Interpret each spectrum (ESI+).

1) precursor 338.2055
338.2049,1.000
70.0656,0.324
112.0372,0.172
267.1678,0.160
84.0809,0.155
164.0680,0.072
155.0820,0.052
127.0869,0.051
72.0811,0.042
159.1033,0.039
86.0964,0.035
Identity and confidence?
C15H29N3NaO4+; most likely C15H29N3O4 as [M+Na]+. No structure assigned. Estimated probability 0.96. Retention time: 1.8 min.
Peak formulas, by exact mass: 338.2049 = C15H29N3NaO4+ precursor | 267.1678 = C12H24N2NaO3+ (loss of C3H5NO) | 164.0680 = C7H11NNaO2+ | 155.0820 = C7H11N2O2+ | 127.0869 = C6H11N2O+ | 112.0372 = C3H7NNaO2+ | 86.0964 = C5H12N+ | 84.0809 = C5H10N+ | 72.0811 = C4H10N+ | 70.0656 = C4H8N+

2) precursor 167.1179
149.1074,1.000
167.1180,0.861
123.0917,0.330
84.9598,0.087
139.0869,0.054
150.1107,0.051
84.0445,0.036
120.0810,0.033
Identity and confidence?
C9H15N2O+; most likely C9H14N2O as [M+H]+. No structure assigned. Estimated probability 0.85. Retention time: 1.9 min.
Peak formulas, by exact mass: 167.1180 = C9H15N2O+ precursor | 149.1074 = C9H13N2+ (loss of H2O) | 139.0869 = C7H11N2O+ (loss of C2H4) | 123.0917 = C7H11N2+ (loss of C2H4O)

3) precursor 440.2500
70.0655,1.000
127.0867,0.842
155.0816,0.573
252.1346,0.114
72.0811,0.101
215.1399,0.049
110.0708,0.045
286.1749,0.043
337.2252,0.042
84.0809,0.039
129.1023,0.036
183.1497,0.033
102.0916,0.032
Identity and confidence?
C20H34N5O6+; most likely C20H33N5O6 as [M+H]+. No structure assigned. Likely class: Polypeptides. Estimated probability 0.98. Retention time: 1.9 min.
Peak formulas, by exact mass: 252.1346 = C12H18N3O3+ | 215.1399 = C10H19N2O3+ | 155.0816 = C7H11N2O2+ | 127.0867 = C6H11N2O+ | 110.0708 = C5H8N3+ | 72.0811 = C4H10N+ | 70.0655 = C4H8N+
Chance of each structure for C20H33N5O6 [M+H]+: CCC(C)C(NC(=O)C1CCCN1C(=O)C1CCCN1C(=O)CN)C(=O)NCC(=O)O (in silico) 8% | CC(C)CC(NC(=O)C1CCCN1C(=O)C1CCCN1C(=O)CN)C(=O)NCC(=O)O (in silico) 4% | something else 88%

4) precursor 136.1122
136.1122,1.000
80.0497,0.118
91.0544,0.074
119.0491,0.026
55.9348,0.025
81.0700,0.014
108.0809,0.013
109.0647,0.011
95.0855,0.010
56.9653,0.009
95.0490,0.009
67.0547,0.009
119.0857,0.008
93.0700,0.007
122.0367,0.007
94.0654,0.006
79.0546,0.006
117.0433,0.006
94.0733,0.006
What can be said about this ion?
Composition C9H14N+; not identified further. Estimated probability 0.99. Retention time: 2.0 min.
Peak formulas, by exact mass: 136.1122 = C9H14N+ precursor | 119.0857 = C9H11+ (loss of NH3) | 108.0809 = C7H10N+ (loss of C2H4) | 95.0855 = C7H11+ (loss of C2H3N) | 94.0654 = C6H8N+ (loss of C3H6) | 93.0700 = C7H9+ (loss of C2H5N) | 91.0544 = C7H7+ (loss of C2H7N) | 81.0700 = C6H9+ (loss of C3H5N) | 80.0497 = C5H6N+ (loss of C4H8) | 79.0546 = C6H7+ (loss of C3H7N) | 67.0547 = C5H7+ (loss of C4H7N)

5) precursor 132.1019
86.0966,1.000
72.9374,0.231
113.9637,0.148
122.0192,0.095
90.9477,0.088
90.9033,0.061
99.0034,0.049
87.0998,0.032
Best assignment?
C6H14NO2+; most likely C6H13NO2 as [M+H]+. No structure assigned. Estimated probability 0.98. Retention time: 2.0 min.
Peak formulas, by exact mass: 86.0966 = C5H12N+ (loss of CH2O2)
Chance of each structure for C6H13NO2 [M+H]+: Leucine, CC(C)CC(N)C(=O)O 14% | Isoleucine, CCC(C)C(N)C(=O)O 12% | Norleucine, CCCCC(N)C(=O)O 5% | something else 69%

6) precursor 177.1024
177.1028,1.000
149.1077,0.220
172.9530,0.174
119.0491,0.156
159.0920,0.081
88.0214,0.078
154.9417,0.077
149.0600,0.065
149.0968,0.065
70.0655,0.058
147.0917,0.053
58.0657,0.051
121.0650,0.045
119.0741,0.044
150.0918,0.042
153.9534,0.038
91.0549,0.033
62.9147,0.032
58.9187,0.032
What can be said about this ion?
C10H13N2O+; most likely C10H12N2O as [M+H]+. No structure assigned. Estimated probability 0.92. Retention time: 2.0 min.
Peak formulas, by exact mass: 177.1028 = C10H13N2O+ precursor | 159.0920 = C10H11N2+ (loss of H2O) | 150.0918 = C9H12NO+ (loss of HCN) | 149.1077 = C9H13N2+ (loss of CO) | 147.0917 = C9H11N2+ (loss of CH2O) | 121.0650 = C8H9O+ (loss of C2H4N2) | 119.0491 = C8H7O+ (loss of C2H6N2) | 91.0549 = C7H7+ (loss of C3H6N2O) | 70.0655 = C4H8N+ | 58.0657 = C3H8N+

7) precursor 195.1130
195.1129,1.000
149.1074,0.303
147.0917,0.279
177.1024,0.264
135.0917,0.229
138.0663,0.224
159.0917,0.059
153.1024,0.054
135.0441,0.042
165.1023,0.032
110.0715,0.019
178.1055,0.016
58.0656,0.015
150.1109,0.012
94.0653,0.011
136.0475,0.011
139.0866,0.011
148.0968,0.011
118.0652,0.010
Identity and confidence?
C10H15N2O2+; most likely C10H14N2O2 as [M+H]+. No structure assigned. Estimated probability 0.76. Retention time: 2.0 min.
Peak formulas, by exact mass: 195.1129 = C10H15N2O2+ precursor | 177.1024 = C10H13N2O+ (loss of H2O) | 165.1023 = C9H13N2O+ (loss of CH2O) | 159.0917 = C10H11N2+ (loss of 2 H2O) | 153.1024 = C8H13N2O+ (loss of C2H2O) | 149.1074 = C9H13N2+ (loss of CH2O2) | 147.0917 = C9H11N2+ (loss of CH4O2) | 135.0917 = C8H11N2+ (loss of C2H4O2) | 135.0441 = C8H7O2+ (loss of C2H8N2) | 58.0656 = C3H8N+

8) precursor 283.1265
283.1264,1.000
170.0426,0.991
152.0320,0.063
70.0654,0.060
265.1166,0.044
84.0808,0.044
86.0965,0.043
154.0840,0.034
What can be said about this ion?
C11H20N2NaO5+; most likely C11H20N2O5 as [M+Na]+. No structure assigned. Likely class: Carboxylic acids and derivatives. Estimated probability 0.99. Retention time: 2.0 min.
Peak formulas, by exact mass: 283.1264 = C11H20N2NaO5+ precursor | 265.1166 = C11H18N2NaO4+ (loss of H2O) | 170.0426 = C5H9NNaO4+ | 152.0320 = C5H7NNaO3+ | 86.0965 = C5H12N+ | 84.0808 = C5H10N+ | 70.0654 = C4H8N+
Chance of each structure for C11H20N2O5 [M+Na]+: Isoleucylglutamate, CCC(C)C(N)C(=O)NC(CCC(=O)O)C(=O)O 7% | Leu-Glu, CC(C)CC(N)C(=O)NC(CCC(=O)O)C(=O)O 4% | something else 89%

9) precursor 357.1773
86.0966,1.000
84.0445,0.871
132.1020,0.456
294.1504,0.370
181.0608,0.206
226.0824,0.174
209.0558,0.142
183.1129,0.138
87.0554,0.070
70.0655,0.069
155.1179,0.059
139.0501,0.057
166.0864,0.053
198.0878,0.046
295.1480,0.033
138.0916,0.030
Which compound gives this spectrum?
C15H25N4O6+; most likely C15H24N4O6 as [M+H]+. No structure assigned. Estimated probability 0.99. Retention time: 2.1 min.
Peak formulas, by exact mass: 226.0824 = C9H12N3O4+ | 209.0558 = C9H9N2O4+ | 198.0878 = C8H12N3O3+ | 183.1129 = C9H15N2O2+ | 181.0608 = C8H9N2O3+ | 166.0864 = C9H12NO2+ | 155.1179 = C8H15N2O+ | 139.0501 = C6H7N2O2+ | 132.1020 = C6H14NO2+ | 87.0554 = C3H7N2O+ | 86.0966 = C5H12N+ | 84.0445 = C4H6NO+ | 70.0655 = C4H8N+

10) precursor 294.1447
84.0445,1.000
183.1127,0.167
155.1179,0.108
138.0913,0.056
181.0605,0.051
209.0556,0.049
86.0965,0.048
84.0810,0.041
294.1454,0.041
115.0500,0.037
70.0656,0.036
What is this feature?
Composition C14H20N3O4+; not identified further. Estimated probability 0.99. Retention time: 2.1 min.
Peak formulas, by exact mass: 294.1454 = C14H20N3O4+ precursor | 209.0556 = C9H9N2O4+ (loss of C5H11N) | 183.1127 = C9H15N2O2+ | 181.0605 = C8H9N2O3+ | 155.1179 = C8H15N2O+ | 138.0913 = C8H12NO+ | 86.0965 = C5H12N+ | 84.0810 = C5H10N+ | 84.0445 = C4H6NO+

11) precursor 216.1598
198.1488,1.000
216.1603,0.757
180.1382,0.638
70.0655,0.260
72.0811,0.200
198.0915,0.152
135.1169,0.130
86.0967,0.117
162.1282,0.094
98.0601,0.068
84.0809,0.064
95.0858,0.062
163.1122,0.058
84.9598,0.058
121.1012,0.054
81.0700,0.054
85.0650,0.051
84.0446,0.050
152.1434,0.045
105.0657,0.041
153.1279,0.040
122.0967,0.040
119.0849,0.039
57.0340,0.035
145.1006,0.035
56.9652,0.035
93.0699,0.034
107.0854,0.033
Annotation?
C11H22NO3+; most likely C11H21NO3 as [M+H]+. No structure assigned. Estimated probability 0.89. Retention time: 2.1 min.
Peak formulas, by exact mass: 216.1603 = C11H22NO3+ precursor | 198.1488 = C11H20NO2+ (loss of H2O) | 180.1382 = C11H18NO+ (loss of 2 H2O) | 163.1122 = C11H15O+ (loss of 2 H2O + NH3) | 162.1282 = C11H16N+ (loss of 3 H2O) | 152.1434 = C10H18N+ (loss of CH2O2 + H2O) | 135.1169 = C10H15+ (loss of CH7NO3) | 121.1012 = C9H13+ (loss of C2H9NO3) | 98.0601 = C5H8NO+ | 95.0858 = C7H11+ | 86.0967 = C5H12N+ | 85.0650 = C5H9O+ | 84.0809 = C5H10N+ | 84.0446 = C4H6NO+ | 81.0700 = C6H9+ | 72.0811 = C4H10N+ | 70.0655 = C4H8N+

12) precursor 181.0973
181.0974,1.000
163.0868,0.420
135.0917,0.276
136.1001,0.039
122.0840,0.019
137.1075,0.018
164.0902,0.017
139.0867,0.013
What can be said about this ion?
Composition C9H13N2O2+; not identified further. Estimated probability 1.00. Retention time: 2.1 min.
Peak formulas, by exact mass: 181.0974 = C9H13N2O2+ precursor | 163.0868 = C9H11N2O+ (loss of H2O) | 137.1075 = C8H13N2+ (loss of CO2) | 135.0917 = C8H11N2+ (loss of CH2O2)

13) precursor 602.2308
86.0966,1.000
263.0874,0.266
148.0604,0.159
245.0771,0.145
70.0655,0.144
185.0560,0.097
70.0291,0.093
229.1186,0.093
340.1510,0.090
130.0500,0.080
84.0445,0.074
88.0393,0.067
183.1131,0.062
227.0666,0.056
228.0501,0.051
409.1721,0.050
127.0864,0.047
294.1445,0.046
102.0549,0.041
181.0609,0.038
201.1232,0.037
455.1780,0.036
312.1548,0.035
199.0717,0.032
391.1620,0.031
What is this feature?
C24H36N5O13+; most likely C24H35N5O13 as [M+H]+. No structure assigned. Likely class: Polypeptides. Estimated probability 0.96. Retention time: 2.1 min.
Peak formulas, by exact mass: 340.1510 = C15H22N3O6+ | 294.1445 = C14H20N3O4+ | 263.0874 = C9H15N2O7+ | 245.0771 = C9H13N2O6+ | 229.1186 = C10H17N2O4+ | 228.0501 = C9H10NO6+ | 227.0666 = C9H11N2O5+ | 185.0560 = C7H9N2O4+ | 183.1131 = C9H15N2O2+ | 148.0604 = C5H10NO4+ | 130.0500 = C5H8NO3+ | 127.0864 = C6H11N2O+ | 102.0549 = C4H8NO2+ | 88.0393 = C3H6NO2+ | 86.0966 = C5H12N+ | 84.0445 = C4H6NO+ | 70.0655 = C4H8N+ | 70.0291 = C3H4NO+

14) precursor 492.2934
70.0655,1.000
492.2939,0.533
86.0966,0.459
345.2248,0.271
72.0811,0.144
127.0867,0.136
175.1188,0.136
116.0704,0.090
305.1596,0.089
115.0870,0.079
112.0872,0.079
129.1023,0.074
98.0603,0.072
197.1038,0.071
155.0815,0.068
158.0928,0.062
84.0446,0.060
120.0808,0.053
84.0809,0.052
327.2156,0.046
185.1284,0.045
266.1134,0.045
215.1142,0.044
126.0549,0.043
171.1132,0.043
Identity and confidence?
C23H38N7O5+; most likely C23H37N7O5 as [M+H]+. No structure assigned. Estimated probability 0.96. Retention time: 2.2 min.
Peak formulas, by exact mass: 492.2939 = C23H38N7O5+ precursor | 345.2248 = C14H29N6O4+ | 266.1134 = C12H16N3O4+ | 215.1142 = C8H15N4O3+ | 197.1038 = C8H13N4O2+ | 185.1284 = C9H17N2O2+ | 175.1188 = C6H15N4O2+ | 171.1132 = C8H15N2O2+ | 158.0928 = C6H12N3O2+ | 155.0815 = C7H11N2O2+ | 129.1023 = C6H13N2O+ | 127.0867 = C6H11N2O+ | 126.0549 = C6H8NO2+ | 120.0808 = C8H10N+ | 116.0704 = C5H10NO2+ | 115.0870 = C5H11N2O+ | 112.0872 = C5H10N3+ | 98.0603 = C5H8NO+ | 86.0966 = C5H12N+ | 84.0809 = C5H10N+ | 84.0446 = C4H6NO+ | 72.0811 = C4H10N+ | 70.0655 = C4H8N+
Chance of each structure for C23H37N7O5 [M+H]+: CCC(C)C(N)C(=O)NCC(=O)NC(CCCNC(=N)N)C(=O)NC(Cc1ccccc1)C(=O)O (in silico) 17% | something else 83%

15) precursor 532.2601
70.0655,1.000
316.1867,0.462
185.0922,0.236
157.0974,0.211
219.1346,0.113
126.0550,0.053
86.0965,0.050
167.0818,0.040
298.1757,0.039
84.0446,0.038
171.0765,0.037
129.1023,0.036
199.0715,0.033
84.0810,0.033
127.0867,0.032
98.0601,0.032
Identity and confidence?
C22H38N5O10+; most likely C22H37N5O10 as [M+H]+. No structure assigned. Estimated probability 0.98. Retention time: 2.2 min.
Peak formulas, by exact mass: 316.1867 = C14H26N3O5+ | 219.1346 = C9H19N2O4+ | 185.0922 = C8H13N2O3+ | 167.0818 = C8H11N2O2+ | 157.0974 = C7H13N2O2+ | 126.0550 = C6H8NO2+ | 86.0965 = C5H12N+ | 70.0655 = C4H8N+

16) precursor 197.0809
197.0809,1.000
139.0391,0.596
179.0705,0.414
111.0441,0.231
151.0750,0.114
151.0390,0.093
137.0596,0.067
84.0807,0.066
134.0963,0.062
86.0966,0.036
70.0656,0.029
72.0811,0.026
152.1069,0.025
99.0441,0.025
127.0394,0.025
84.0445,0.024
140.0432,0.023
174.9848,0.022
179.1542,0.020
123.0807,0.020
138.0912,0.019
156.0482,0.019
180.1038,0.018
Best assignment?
Formula only (level 4): C10H12O4, [M+H]+. Retention time: 2.3 min.
Peak formulas, by exact mass: 197.0809 = C10H13O4+ precursor | 179.0705 = C10H11O3+ (loss of H2O) | 151.0750 = C9H11O2+ (loss of CH2O2) | 151.0390 = C8H7O3+ (loss of C2H6O) | 139.0391 = C7H7O3+ (loss of C3H6O) | 137.0596 = C8H9O2+ (loss of C2H4O2) | 127.0394 = C6H7O3+ (loss of C4H6O) | 111.0441 = C6H7O2+ (loss of C4H6O2) | 99.0441 = C5H7O2+ (loss of C5H6O2)

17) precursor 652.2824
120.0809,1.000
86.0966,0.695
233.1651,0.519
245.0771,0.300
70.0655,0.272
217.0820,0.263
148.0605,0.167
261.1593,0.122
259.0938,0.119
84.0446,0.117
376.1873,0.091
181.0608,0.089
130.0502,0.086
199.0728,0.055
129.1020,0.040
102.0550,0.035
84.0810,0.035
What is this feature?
C29H42N5O12+; most likely C29H41N5O12 as [M+H]+. No structure assigned. Estimated probability 1.00. Retention time: 2.3 min.
Peak formulas, by exact mass: 376.1873 = C19H26N3O5+ | 261.1593 = C15H21N2O2+ | 245.0771 = C9H13N2O6+ | 233.1651 = C14H21N2O+ | 217.0820 = C8H13N2O5+ | 181.0608 = C8H9N2O3+ | 148.0605 = C5H10NO4+ | 130.0502 = C5H8NO3+ | 120.0809 = C8H10N+ | 86.0966 = C5H12N+ | 84.0446 = C4H6NO+ | 70.0655 = C4H8N+
Chance of each structure for C29H41N5O12 [M+H]+: CCC(C)C(NC(=O)C(N)Cc1ccccc1)C(=O)NC(CC(=O)O)C(=O)NC(CCC(=O)O)C(=O)NC(CCC(=O)O)C(=O)O (in silico) 15% | CC(C)CC(NC(=O)C(N)Cc1ccccc1)C(=O)NC(CC(=O)O)C(=O)NC(CCC(=O)O)C(=O)NC(CCC(=O)O)C(=O)O (in silico) 6% | something else 79%

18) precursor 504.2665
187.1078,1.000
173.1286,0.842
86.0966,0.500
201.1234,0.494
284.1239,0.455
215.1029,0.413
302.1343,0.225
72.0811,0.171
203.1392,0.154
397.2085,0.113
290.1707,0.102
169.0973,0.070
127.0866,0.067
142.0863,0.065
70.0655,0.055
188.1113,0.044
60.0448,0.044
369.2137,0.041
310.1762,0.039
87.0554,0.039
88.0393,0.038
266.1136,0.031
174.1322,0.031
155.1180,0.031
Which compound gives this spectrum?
C21H38N5O9+; most likely C21H37N5O9 as [M+H]+. No structure assigned. Estimated probability 0.99. Retention time: 2.3 min.
Peak formulas, by exact mass: 397.2085 = C18H29N4O6+ | 369.2137 = C17H29N4O5+ | 302.1343 = C12H20N3O6+ | 290.1707 = C12H24N3O5+ | 284.1239 = C12H18N3O5+ | 215.1029 = C9H15N2O4+ | 203.1392 = C9H19N2O3+ | 201.1234 = C9H17N2O3+ | 187.1078 = C8H15N2O3+ | 173.1286 = C8H17N2O2+ | 169.0973 = C8H13N2O2+ | 142.0863 = C7H12NO2+ | 127.0866 = C6H11N2O+ | 86.0966 = C5H12N+ | 72.0811 = C4H10N+ | 70.0655 = C4H8N+ | 60.0448 = C2H6NO+

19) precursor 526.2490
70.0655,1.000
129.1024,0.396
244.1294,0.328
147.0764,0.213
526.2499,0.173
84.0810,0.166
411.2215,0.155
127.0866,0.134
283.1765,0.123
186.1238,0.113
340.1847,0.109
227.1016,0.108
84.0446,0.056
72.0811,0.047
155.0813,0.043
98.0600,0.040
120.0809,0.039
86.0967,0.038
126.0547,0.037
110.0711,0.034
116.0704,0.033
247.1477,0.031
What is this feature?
C21H37N5NaO9+; most likely C21H37N5O9 as [M+Na]+. No structure assigned. This ion alone may not settle the call. Estimated probability 0.93. Retention time: 2.4 min.
Peak formulas, by exact mass: 526.2499 = C21H37N5NaO9+ precursor | 411.2215 = C17H32N4NaO6+ | 340.1847 = C14H27N3NaO5+ | 283.1765 = C13H23N4O3+ | 244.1294 = C10H18N3O4+ | 227.1016 = C8H13N5O3+• | 186.1238 = C8H16N3O2+ | 155.0813 = C7H11N2O2+ | 147.0764 = C5H11N2O3+ | 129.1024 = C6H13N2O+ | 127.0866 = C6H11N2O+ | 98.0600 = C5H8NO+ | 84.0810 = C5H10N+ | 84.0446 = C4H6NO+ | 72.0811 = C4H10N+ | 70.0655 = C4H8N+

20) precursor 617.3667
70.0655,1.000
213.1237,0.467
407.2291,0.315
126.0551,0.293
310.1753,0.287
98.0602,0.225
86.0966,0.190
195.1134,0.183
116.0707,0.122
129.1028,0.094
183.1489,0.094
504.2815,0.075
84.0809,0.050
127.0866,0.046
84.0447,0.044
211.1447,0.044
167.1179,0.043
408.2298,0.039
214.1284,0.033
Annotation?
C31H49N6O7+; most likely C31H48N6O7 as [M+H]+. No structure assigned. Estimated probability 0.98. Retention time: 2.4 min.
Peak formulas, by exact mass: 504.2815 = C25H38N5O6+ | 407.2291 = C20H31N4O5+ | 213.1237 = C10H17N2O3+ | 211.1447 = C11H19N2O2+ | 195.1134 = C10H15N2O2+ | 183.1489 = C10H19N2O+ | 167.1179 = C9H15N2O+ | 129.1028 = C6H13N2O+ | 127.0866 = C6H11N2O+ | 126.0551 = C6H8NO2+ | 116.0707 = C5H10NO2+ | 98.0602 = C5H8NO+ | 86.0966 = C5H12N+ | 84.0809 = C5H10N+ | 84.0447 = C4H6NO+ | 70.0655 = C4H8N+
Chance of each structure for C31H48N6O7 [M+H]+: CC(C)CC(N)C(=O)N1CCCC1C(=O)N1CCCC1C(=O)N1CCCC1C(=O)N1CCCC1C(=O)N1CCCC1C(=O)O 23% | CCC(C)C(N)C(=O)N1CCCC1C(=O)N1CCCC1C(=O)N1CCCC1C(=O)N1CCCC1C(=O)N1CCCC1C(=O)O (in silico) 12% | something else 65%

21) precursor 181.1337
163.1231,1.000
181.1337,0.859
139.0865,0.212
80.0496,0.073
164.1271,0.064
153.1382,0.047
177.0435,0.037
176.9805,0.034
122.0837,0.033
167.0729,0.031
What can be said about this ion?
C10H17N2O+; most likely C10H16N2O as [M+H]+. No structure assigned. Estimated probability 0.84. Retention time: 2.4 min.
Peak formulas, by exact mass: 181.1337 = C10H17N2O+ precursor | 163.1231 = C10H15N2+ (loss of H2O) | 153.1382 = C9H17N2+ (loss of CO) | 139.0865 = C7H11N2O+ (loss of C3H6) | 80.0496 = C5H6N+

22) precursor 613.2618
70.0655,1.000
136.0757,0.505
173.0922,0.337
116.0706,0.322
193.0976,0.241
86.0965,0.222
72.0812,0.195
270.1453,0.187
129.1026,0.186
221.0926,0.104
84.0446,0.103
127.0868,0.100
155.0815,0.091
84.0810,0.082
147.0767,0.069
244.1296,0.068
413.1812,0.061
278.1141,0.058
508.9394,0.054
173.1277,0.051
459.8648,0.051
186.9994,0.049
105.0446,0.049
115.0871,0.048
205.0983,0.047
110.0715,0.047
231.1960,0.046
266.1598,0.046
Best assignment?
C29H37N6O9+; most likely C29H36N6O9 as [M+H]+. No structure assigned. Estimated probability 0.91. Retention time: 2.4 min.
Peak formulas, by exact mass: 278.1141 = C13H16N3O4+ | 270.1453 = C12H20N3O4+ | 266.1598 = C11H24NO6+ | 244.1296 = C10H18N3O4+ | 231.1960 = C13H27O3+ | 221.0926 = C11H13N2O3+ | 205.0983 = C11H13N2O2+ | 193.0976 = C10H13N2O2+ | 186.9994 = C5H3N2O6+ | 173.1277 = C8H17N2O2+ | 173.0922 = C7H13N2O3+ | 155.0815 = C7H11N2O2+ | 147.0767 = C5H11N2O3+ | 136.0757 = C8H10NO+ | 129.1026 = C6H13N2O+ | 127.0868 = C6H11N2O+ | 116.0706 = C5H10NO2+ | 115.0871 = C5H11N2O+ | 110.0715 = C5H8N3+ | 105.0446 = C6H5N2+ | 86.0965 = C5H12N+ | 84.0810 = C5H10N+ | 84.0446 = C4H6NO+ | 72.0812 = C4H10N+ | 70.0655 = C4H8N+
Chance of each structure for C29H36N6O9 [M+H]+: NC(Cc1ccc(O)cc1)C(=O)NCC(=O)NCC(=O)NC(Cc1ccc(O)cc1)C(=O)NCC(=O)N1CCCC1C(=O)O (in silico) 9% | NCC(=O)NC(Cc1ccc(O)cc1)C(=O)NCC(=O)NC(Cc1ccc(O)cc1)C(=O)NCC(=O)N1CCCC1C(=O)O (in silico) 6% | something else 85%

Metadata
Sample origin: Homo sapiens
Mass spectrometer: Q Exactive
Sample metadata: time: waking; material: saliva; extract: 80% methanol
Project: SEED - Saliva Dataset
Tags: saliva, human, SEED
Accession: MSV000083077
